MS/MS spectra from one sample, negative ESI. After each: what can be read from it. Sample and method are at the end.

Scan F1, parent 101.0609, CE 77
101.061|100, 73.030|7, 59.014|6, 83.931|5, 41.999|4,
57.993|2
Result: Ion C5H9O2-, likely [M-H]- of C5H10O2; structure open. Elutes at 86 s.
Peak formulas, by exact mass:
59.014 = C2H3O2- (C3H6 lost)
73.030 = C3H5O2- (C2H4 lost)
101.061 = C5H9O2- (precursor)
Chance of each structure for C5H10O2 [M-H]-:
2-methylbutanoate, CCC(C)C(=O)O, p=0.34
Pivalic acid, CC(C)(C)C(=O)O, p=0.09
Ethyl propionate, CCOC(=O)CC, p=0.06
other, p=0.51

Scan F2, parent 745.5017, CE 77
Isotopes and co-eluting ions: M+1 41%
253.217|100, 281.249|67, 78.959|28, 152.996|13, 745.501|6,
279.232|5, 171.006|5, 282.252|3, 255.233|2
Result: PG 16:1_18:1, C40H75O10P, [M-H]-; phosphatidylglycerol (or its isomer BMP) by its class-specific fragments. Elutes at 88 s.
Peak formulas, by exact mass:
78.959 = O3P-
152.996 = C3H6O5P-
171.006 = C3H8O6P-
253.217 = C16H29O2-
279.232 = C18H31O2-
281.249 = C18H33O2-
745.501 = C40H74O10P- (precursor)

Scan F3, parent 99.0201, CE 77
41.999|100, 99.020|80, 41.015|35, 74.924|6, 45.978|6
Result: Ion formula C3H3N2O2-; adduct and structure open. Elutes at 86 s.
Peak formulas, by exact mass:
41.999 = CNO- (C2H3NO lost)
99.020 = C3H3N2O2- (precursor)
Chance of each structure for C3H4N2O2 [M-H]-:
Hydantoin, O=C1CNC(=O)N1, p=0.41
6-oxa-1,4-diazabicyclo[3.1.0]hex-2-en-5-ol, OC12NC=CN1O2, p=0.07
other, p=0.52

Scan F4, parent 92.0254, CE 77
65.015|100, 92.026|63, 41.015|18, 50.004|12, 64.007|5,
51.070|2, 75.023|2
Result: Ion C4H2N3-, likely [M-H]- of C4H3N3; structure open. Elutes at 88 s.
Peak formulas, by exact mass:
50.004 = C3N- (CH2N2 lost)
65.015 = C3HN2- (HCN lost)
92.026 = C4H2N3- (precursor)

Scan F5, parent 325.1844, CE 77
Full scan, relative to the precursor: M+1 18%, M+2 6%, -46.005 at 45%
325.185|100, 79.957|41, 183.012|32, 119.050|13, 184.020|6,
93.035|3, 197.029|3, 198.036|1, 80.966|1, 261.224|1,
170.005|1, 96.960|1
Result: Ion formula C18H29O3S-; adduct and structure open. Likely class: Benzene and substituted derivatives. Elutes at 87 s.
Peak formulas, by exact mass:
93.035 = C6H5O-
119.050 = C8H7O-
183.012 = C8H7O3S-
184.020 = C8H8O3S-•
197.029 = C9H9O3S-
325.185 = C18H29O3S- (precursor)

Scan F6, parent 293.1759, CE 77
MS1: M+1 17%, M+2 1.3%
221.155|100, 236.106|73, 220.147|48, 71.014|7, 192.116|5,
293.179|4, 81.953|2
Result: No annotation. Elutes at 87 s.

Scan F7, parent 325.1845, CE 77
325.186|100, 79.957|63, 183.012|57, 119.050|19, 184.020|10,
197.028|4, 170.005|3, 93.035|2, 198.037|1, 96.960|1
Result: Ion formula C18H29O3S-; adduct and structure open. Likely class: Benzene and substituted derivatives. Elutes at 90 s.
Peak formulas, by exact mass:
119.050 = C8H7O-
183.012 = C8H7O3S-
184.020 = C8H8O3S-•
197.028 = C9H9O3S-
325.186 = C18H29O3S- (precursor)

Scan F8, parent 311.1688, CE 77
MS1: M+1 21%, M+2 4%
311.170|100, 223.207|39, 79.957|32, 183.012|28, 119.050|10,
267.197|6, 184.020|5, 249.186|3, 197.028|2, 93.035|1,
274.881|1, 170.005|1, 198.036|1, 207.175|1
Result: Ion C17H27O3S-, likely [M-H]- of C17H28O3S; structure open. Likely class: Benzene and substituted derivatives. Elutes at 89 s.
Peak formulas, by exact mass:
119.050 = C8H7O-
183.012 = C8H7O3S-
184.020 = C8H8O3S-•
197.028 = C9H9O3S-
223.207 = C15H27O- (C2O2S lost)
249.186 = C16H25O2- (CH2OS lost)
267.197 = C16H27O3- (CS lost)
311.170 = C17H27O3S- (precursor)
Chance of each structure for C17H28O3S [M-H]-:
4-undecan-3-ylbenzenesulfonic acid, CCCCCCCCC(CC)c1ccc(S(=O)(=O)O)cc1, p=0.08
4-undecan-2-ylbenzenesulfonic acid, CCCCCCCCCC(C)c1ccc(S(=O)(=O)O)cc1, p=0.08
other, p=0.84

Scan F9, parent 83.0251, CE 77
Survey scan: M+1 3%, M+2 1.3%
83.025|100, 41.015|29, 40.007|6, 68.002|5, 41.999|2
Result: Ion C3H3N2O-, likely [M-H]- of C3H4N2O; structure open. Elutes at 90 s.
Peak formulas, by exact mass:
41.999 = CNO- (C2H3N lost)
68.002 = C2N2O-•
83.025 = C3H3N2O- (precursor)
Chance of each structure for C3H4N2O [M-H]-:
N-cyanoacetamide, CC(=O)NC#N, p=0.43
other, p=0.57

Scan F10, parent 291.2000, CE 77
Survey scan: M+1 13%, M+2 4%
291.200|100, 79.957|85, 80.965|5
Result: Ion C15H31O3S-, likely [M-H]- of C15H32O3S; structure open. Likely class: Organic sulfonic acids and derivatives. Elutes at 87 s.
Peak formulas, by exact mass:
80.965 = HO3S-
291.200 = C15H31O3S- (precursor)
Chance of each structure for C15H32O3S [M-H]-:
pentadecane-1-sulfonic acid, CCCCCCCCCCCCCCCS(=O)(=O)O, p=0.30
pentadecane-4-sulfonic acid, CCCCCCCCCCCC(CCC)S(=O)(=O)O, p=0.03
other, p=0.67

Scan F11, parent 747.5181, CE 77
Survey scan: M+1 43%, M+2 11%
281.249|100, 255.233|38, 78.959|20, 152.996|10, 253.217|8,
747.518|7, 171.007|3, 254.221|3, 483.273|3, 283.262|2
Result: Head-group and chain ions give phosphatidylglycerol (or its isomer BMP): PG 16:0_18:1, C40H77O10P, [M-H]-. Elutes at 89 s.
Peak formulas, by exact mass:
78.959 = O3P-
152.996 = C3H6O5P-
253.217 = C16H29O2-
255.233 = C16H31O2-
281.249 = C18H33O2-
747.518 = C40H76O10P- (precursor)

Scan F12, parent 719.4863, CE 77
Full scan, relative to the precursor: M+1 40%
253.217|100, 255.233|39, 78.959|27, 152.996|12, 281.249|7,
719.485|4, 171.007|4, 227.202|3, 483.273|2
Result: Level 3: PG 16:0_16:1 | C38H73O10P | [M-H]-. Elutes at 88 s.
Peak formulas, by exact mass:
78.959 = O3P-
152.996 = C3H6O5P-
253.217 = C16H29O2-
255.233 = C16H31O2-
281.249 = C18H33O2-
719.485 = C38H72O10P- (precursor)

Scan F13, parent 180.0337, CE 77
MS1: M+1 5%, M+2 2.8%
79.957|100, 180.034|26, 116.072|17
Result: Ion C5H10NO4S-, likely [M-H]- of C5H11NO4S; structure open. Elutes at 87 s.
Peak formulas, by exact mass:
116.072 = C5H10NO2- (O2S lost)
180.034 = C5H10NO4S- (precursor)
Chance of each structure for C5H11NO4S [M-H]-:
Acamprosate, CC(=O)NCCCS(=O)(=O)O, p=0.30
2-(propanoylamino)ethanesulfonic acid, CCC(=O)NCCS(=O)(=O)O, p=0.13
other, p=0.57

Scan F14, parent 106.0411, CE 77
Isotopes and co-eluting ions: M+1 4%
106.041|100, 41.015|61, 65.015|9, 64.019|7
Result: Ion C5H4N3-, likely [M-H]- of C5H5N3; structure open. Elutes at 88 s.
Peak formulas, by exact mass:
64.019 = C4H2N- (CH2N2 lost)
65.015 = C3HN2- (C2H3N lost)
106.041 = C5H4N3- (precursor)
Chance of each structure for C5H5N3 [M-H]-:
5-ethynyl-1H-imidazol-2-amine, C#Cc1cnc(N)[nH]1, p=0.11
CC(CC#N)=NC#N (in silico), p=0.04
other, p=0.85

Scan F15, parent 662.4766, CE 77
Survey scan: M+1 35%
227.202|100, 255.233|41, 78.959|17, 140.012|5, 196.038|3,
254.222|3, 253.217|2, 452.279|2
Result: Fragments are those of a phosphatidylethanolamine. Mass fits PE 14:0_16:0, C35H70NO8P, as [M-H]-. Elutes at 89 s.
Peak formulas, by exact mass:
78.959 = O3P-
140.012 = C2H7NO4P-
227.202 = C14H27O2-
255.233 = C16H31O2-

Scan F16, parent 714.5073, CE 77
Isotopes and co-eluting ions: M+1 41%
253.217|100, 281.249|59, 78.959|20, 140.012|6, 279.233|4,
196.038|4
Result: Head-group and chain ions give phosphatidylethanolamine: PE 16:1_18:1, C39H74NO8P, [M-H]-. Elutes at 86 s.
Peak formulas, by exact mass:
78.959 = O3P-
140.012 = C2H7NO4P-
253.217 = C16H29O2-
279.233 = C18H31O2-
281.249 = C18H33O2-

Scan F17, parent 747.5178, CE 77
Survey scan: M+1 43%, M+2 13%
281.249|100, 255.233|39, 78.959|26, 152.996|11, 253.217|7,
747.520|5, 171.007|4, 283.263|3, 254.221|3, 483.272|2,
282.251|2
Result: PG 16:0_18:1, C40H77O10P, [M-H]-; phosphatidylglycerol (or its isomer BMP) by its class-specific fragments. Elutes at 85 s.
Peak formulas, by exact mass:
78.959 = O3P-
152.996 = C3H6O5P-
253.217 = C16H29O2-
255.233 = C16H31O2-
281.249 = C18H33O2-
747.520 = C40H76O10P- (precursor)

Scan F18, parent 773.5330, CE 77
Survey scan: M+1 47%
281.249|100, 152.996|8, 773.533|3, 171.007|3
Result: phosphatidylglycerol (or its isomer BMP); PG 18:1_18:1; C42H79O10P; [M-H]-. Elutes at 89 s.
Peak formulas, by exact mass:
152.996 = C3H6O5P-
281.249 = C18H33O2-
773.533 = C42H78O10P- (precursor)

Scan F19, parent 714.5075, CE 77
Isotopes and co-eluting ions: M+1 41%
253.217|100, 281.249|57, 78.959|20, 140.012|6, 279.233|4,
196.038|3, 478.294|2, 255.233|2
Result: Level 3: PE 16:1_18:1 | C39H74NO8P | [M-H]-. Elutes at 89 s.
Peak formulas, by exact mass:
78.959 = O3P-
140.012 = C2H7NO4P-
253.217 = C16H29O2-
281.249 = C18H33O2-

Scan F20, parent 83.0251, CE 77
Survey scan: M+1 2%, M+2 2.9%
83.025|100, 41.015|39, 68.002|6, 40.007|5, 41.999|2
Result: Ion C3H3N2O-, likely [M-H]- of C3H4N2O; structure open. Elutes at 86 s.
Peak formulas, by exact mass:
41.999 = CNO- (C2H3N lost)
68.002 = C2N2O-•
83.025 = C3H3N2O- (precursor)
Chance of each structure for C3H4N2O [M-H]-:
N-cyanoacetamide, CC(=O)NC#N, p=0.43
other, p=0.57

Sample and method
Organism or sample type: Escherichia coli
Mass spectrometer: Thermo Orbitrap Exploris 240
Sample metadata: material: bacterial cell pellet; treatment: untreated growth control; strain: clinical isolate; time: 0 h
Dataset: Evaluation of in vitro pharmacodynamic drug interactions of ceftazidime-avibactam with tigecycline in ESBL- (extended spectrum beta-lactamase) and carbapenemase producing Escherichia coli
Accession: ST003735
